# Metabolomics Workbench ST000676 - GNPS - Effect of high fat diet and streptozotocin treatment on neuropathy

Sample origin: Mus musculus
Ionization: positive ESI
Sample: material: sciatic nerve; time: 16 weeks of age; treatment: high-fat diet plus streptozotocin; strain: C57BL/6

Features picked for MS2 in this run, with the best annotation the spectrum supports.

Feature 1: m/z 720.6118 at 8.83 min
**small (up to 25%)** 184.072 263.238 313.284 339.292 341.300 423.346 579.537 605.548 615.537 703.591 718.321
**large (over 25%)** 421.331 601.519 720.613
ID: C44H82NO6+; most likely C44H78O6 as [M+NH4]+. No structure assigned.
Peak formulas, by exact mass: 263.238 C18H31O+ | 421.331 C26H45O4+ | 423.346 C26H47O4+ | 601.519 C39H69O4+ | 605.548 C39H73O4+ | 720.613 precursor

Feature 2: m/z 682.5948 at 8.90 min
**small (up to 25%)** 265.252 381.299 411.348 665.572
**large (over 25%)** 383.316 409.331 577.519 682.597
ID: C41H80NO6+; most likely C41H76O6 as [M+NH4]+. No structure assigned.
Peak formulas, by exact mass: 383.316 C23H43O4+ | 409.331 C25H45O4+ | 577.519 C37H69O4+ | 682.597 precursor

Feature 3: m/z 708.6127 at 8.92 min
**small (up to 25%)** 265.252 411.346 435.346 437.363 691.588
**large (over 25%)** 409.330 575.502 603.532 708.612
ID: triacylglycerol; TG 40:2; C43H78O6; [M+NH4]+.
Peak formulas, by exact mass: 409.330 C25H45O4+ | 411.346 C25H47O4+ | 435.346 C27H47O4+ | 575.502 C37H67O4+ | 603.532 C39H71O4+ | 691.588 C43H79O6+ (NH3 lost) | 708.612 precursor

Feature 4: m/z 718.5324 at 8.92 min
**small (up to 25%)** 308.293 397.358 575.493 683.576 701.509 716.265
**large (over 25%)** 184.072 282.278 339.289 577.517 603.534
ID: The ion is C39H77NO8P+.
Peak formulas, by exact mass: 184.072 C5H15NO4P+ | 282.278 C18H36NO+ | 339.289 C21H39O3+ | 577.517 C37H69O4+ | 701.509 C39H74O8P+ (NH3 lost)

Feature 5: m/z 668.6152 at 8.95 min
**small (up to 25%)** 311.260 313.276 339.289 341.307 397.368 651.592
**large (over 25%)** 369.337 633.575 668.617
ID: DG 18:1_20:0, C41H78O5, [M+NH4]+; diacylglycerol by its class-specific fragments.
Peak formulas, by exact mass: 339.289 C21H39O3+ | 369.337 C23H45O3+ | 397.368 C25H49O3+ | 651.592 C41H79O5+ (NH3 lost) | 668.617 precursor

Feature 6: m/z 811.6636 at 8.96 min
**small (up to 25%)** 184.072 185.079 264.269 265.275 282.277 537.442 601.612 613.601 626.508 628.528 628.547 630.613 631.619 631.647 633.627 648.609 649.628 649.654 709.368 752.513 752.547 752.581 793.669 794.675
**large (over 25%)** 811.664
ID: Level 3: SM 42:3;O2 | C47H91N2O6P | [M+H]+.
Peak formulas, by exact mass: 264.269 C18H34N+ | 537.442 C33H62O3P+ | 631.619 C46H79+ | 631.647 C42H83N2O+ | 633.627 C41H81N2O2+ | 649.628 C46H81O+ | 811.664 precursor

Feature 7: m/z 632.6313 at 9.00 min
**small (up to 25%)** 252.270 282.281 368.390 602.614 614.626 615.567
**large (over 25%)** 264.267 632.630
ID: The ion is C42H82NO2+.
Peak formulas, by exact mass: 264.267 C18H34N+ | 368.390 C24H50NO+ | 614.626 C42H80NO+ (H2O lost) | 632.630 precursor

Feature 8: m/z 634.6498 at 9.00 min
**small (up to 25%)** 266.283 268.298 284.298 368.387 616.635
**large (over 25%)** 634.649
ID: The ion is C42H84NO2+.
Peak formulas, by exact mass: 266.283 C18H36N+ | 368.387 C24H50NO+ | 616.635 C42H82NO+ (H2O lost) | 634.649 precursor

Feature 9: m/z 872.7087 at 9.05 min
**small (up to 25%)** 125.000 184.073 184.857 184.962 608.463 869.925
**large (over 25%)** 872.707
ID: Lipid: PC 42:1 (C50H98NO8P, [M+H]+). Only the total of carbons and double bonds is known.
Peak formulas, by exact mass: 125.000 C2H6O4P+ | 184.073 C5H15NO4P+ | 608.463 C32H67NO7P+ | 872.707 precursor

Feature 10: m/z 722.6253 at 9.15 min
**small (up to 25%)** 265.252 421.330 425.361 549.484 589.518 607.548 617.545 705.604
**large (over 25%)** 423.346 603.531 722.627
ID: C44H84NO6+; most likely C44H80O6 as [M+NH4]+. No structure assigned. Class: Glycerolipids.
Peak formulas, by exact mass: 421.330 C26H45O4+ | 423.346 C26H47O4+ | 425.361 C26H49O4+ | 603.531 C39H71O4+ | 722.627 precursor

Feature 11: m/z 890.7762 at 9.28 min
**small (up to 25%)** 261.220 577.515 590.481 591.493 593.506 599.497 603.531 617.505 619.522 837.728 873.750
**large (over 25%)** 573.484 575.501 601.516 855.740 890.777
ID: C55H104NO7+; most likely C55H100O7 as [M+NH4]+. No structure assigned.
Peak formulas, by exact mass: 573.484 C37H65O4+ | 575.501 C37H67O4+ | 601.516 C39H69O4+ | 603.531 C39H71O4+ | 837.728 C55H97O5+ (2 H2O + NH3 lost) | 855.740 C55H99O6+ (H2O + NH3 lost) | 873.750 C55H101O7+ (NH3 lost) | 890.777 precursor

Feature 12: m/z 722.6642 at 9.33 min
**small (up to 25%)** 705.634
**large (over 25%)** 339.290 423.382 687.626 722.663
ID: diacylglycerol; DG 18:1_24:1; C45H84O5; [M+NH4]+.
Peak formulas, by exact mass: 339.290 C21H39O3+ | 423.382 C27H51O3+ | 687.626 C45H83O4+ (H2O + NH3 lost) | 705.634 C45H85O5+ (NH3 lost) | 722.663 precursor

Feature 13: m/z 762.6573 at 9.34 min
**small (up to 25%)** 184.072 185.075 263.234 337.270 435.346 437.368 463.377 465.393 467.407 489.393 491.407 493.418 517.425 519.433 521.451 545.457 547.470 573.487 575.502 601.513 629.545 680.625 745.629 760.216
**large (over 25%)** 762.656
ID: Level 3: TG 44:3 | C47H84O6 | [M+NH4]+.
Peak formulas, by exact mass: 435.346 C27H47O4+ | 463.377 C29H51O4+ | 465.393 C29H53O4+ | 467.407 C29H55O4+ | 489.393 C31H53O4+ | 491.407 C31H55O4+ | 517.425 C33H57O4+ | 545.457 C35H61O4+ | 547.470 C35H63O4+ | 573.487 C37H65O4+ | 575.502 C37H67O4+ | 745.629 C47H85O6+ (NH3 lost) | 762.656 precursor

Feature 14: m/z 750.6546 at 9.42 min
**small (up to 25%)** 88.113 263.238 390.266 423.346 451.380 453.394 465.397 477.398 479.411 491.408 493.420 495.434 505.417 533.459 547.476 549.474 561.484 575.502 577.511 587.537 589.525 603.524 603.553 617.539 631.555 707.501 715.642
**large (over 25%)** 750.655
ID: The ion is C46H88NO6+.
Peak formulas, by exact mass: 263.238 C18H31O+ | 423.346 C26H47O4+ | 451.380 C28H51O4+ | 453.394 C28H53O4+ | 479.411 C30H55O4+ | 491.408 C31H55O4+ | 533.459 C34H61O4+ | 549.474 C34H63NO4+• | 561.484 C36H65O4+ | 575.502 C37H67O4+ | 587.537 C39H71O3+ | 603.524 C38H69NO4+• | 603.553 C36H75O6+ | 631.555 C40H73NO4+• | 750.655 precursor

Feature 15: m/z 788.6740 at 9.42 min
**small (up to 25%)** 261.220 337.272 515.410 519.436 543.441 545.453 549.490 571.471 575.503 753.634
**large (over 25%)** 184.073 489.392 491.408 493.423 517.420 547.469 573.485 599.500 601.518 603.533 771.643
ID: Lipid: TG 46:4 (C49H86O6, [M+NH4]+). Only the total of carbons and double bonds is known.
Peak formulas, by exact mass: 261.220 C18H29O+ | 337.272 C21H37O3+ | 489.392 C31H53O4+ | 491.408 C31H55O4+ | 493.423 C31H57O4+ | 515.410 C33H55O4+ | 543.441 C35H59O4+ | 545.453 C35H61O4+ | 547.469 C35H63O4+ | 549.490 C35H65O4+ | 571.471 C37H63O4+ | 573.485 C37H65O4+ | 575.503 C37H67O4+ | 599.500 C39H67O4+ | 601.518 C39H69O4+ | 603.533 C39H71O4+ | 753.634 C49H85O5+ (H2O + NH3 lost)

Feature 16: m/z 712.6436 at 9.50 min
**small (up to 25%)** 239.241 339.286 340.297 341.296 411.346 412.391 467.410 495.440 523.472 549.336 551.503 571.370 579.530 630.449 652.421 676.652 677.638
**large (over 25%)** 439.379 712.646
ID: Lipid: TG 40:0 (C43H82O6, [M+NH4]+).
Peak formulas, by exact mass: 411.346 C25H47O4+ | 439.379 C27H51O4+ | 467.410 C29H55O4+ | 495.440 C31H59O4+ | 523.472 C33H63O4+ | 551.503 C35H67O4+ | 579.530 C37H71O4+ | 712.646 precursor

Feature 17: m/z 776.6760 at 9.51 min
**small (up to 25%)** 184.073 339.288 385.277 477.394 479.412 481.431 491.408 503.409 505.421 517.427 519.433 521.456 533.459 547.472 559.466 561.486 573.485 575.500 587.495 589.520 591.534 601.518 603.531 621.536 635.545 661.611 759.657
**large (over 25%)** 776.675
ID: Lipid: TG 45:3 (C48H86O6, [M+NH4]+). Sum composition; the individual chains are not resolved.
Peak formulas, by exact mass: 339.288 C21H39O3+ | 477.394 C30H53O4+ | 479.412 C30H55O4+ | 491.408 C31H55O4+ | 503.409 C32H55O4+ | 517.427 C33H57O4+ | 521.456 C33H61O4+ | 533.459 C34H61O4+ | 547.472 C35H63O4+ | 561.486 C36H65O4+ | 573.485 C37H65O4+ | 575.500 C37H67O4+ | 589.520 C38H69O4+ | 591.534 C38H71O4+ | 601.518 C39H69O4+ | 603.531 C39H71O4+ | 661.611 C43H81O4+ | 776.675 precursor

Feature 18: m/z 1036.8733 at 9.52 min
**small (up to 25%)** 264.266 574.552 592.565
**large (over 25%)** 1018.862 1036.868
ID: C62H118NO10+; most likely C62H117NO10 as [M+H]+. No structure assigned. Class: Sphingolipids.
Possible structures for C62H117NO10 [M+H]+ (probability): CCCCCCC=CCCCCCCCCCC(=O)OC1C(OCC(NC(=O)C(O)CCCCCCCCCCCCCCCCCC)C(O)C=CCCCCCCCCCCCCC)OC(CO)C(O)C1O: 0.30 | CCCCCCC=CCCCCCCCCCC(=O)OC1C(OCC(NC(=O)C(O)CCCCCCCCCCCCCCCCCCCC)C(O)C=CCCCCCCCCCCC)OC(CO)C(O)C1O: 0.05 | none of these: 0.65
Peak formulas, by exact mass: 574.552 C38H72NO2+ | 592.565 C38H74NO3+ | 1018.862 C62H116NO9+ (H2O lost) | 1036.868 precursor

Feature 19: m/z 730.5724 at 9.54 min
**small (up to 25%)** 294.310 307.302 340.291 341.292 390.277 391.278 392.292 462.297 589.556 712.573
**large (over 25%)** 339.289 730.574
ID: C41H81NO7P+; most likely C41H80NO7P as [M+H]+. No structure assigned.
Peak formulas, by exact mass: 339.289 C21H39O3+ | 392.292 C20H43NO4P+ | 462.297 C23H45NO6P+ | 589.556 C39H73O3+ | 730.574 precursor

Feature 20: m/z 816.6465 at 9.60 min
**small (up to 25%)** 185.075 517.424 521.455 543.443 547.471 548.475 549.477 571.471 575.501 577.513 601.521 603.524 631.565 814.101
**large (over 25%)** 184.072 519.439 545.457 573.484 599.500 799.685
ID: PC 38:1, C46H90NO8P, [M+H]+; phosphatidylcholine by its class-specific fragments.
Peak formulas, by exact mass: 184.072 C5H15NO4P+ | 519.439 C33H59O4+ | 521.455 C33H61O4+ | 547.471 C35H63O4+ | 575.501 C37H67O4+ | 631.565 C41H75O4+
